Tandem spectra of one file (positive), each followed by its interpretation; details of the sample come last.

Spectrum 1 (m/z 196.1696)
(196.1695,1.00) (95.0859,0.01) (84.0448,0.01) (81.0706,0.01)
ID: Ion formula C12H22NO+; adduct and structure open. Confidence 1.00. RT 1913 s.
Peak formulas, by exact mass: m/z 81.0706 C6H9+; m/z 84.0448 C4H6NO+; m/z 95.0859 C7H11+; m/z 196.1695 C12H22NO+ precursor

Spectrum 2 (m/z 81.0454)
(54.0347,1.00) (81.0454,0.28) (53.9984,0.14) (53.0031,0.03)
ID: Not annotated. RT 1912 s.

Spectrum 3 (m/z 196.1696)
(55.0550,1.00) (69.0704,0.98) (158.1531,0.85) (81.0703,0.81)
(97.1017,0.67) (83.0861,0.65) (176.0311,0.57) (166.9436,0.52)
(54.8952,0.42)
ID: Ion formula C12H22NO+; adduct and structure open. Confidence 1.00. RT 1912 s.
Peak formulas, by exact mass: m/z 55.0550 C4H7+; m/z 69.0704 C5H9+; m/z 81.0703 C6H9+; m/z 83.0861 C6H11+; m/z 97.1017 C7H13+ loss of C5H9NO; m/z 158.1531 C9H20NO+ loss of C3H2

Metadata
Organism listed for the study: Water
Preparation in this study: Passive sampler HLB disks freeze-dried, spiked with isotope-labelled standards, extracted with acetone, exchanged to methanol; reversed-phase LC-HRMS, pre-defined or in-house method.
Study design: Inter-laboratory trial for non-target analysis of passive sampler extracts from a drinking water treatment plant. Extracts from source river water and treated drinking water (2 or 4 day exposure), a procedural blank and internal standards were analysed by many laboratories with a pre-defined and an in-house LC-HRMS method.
Method: in-house method, reversed-phase LC-HRMS
Material: drinking water passive sampler extract
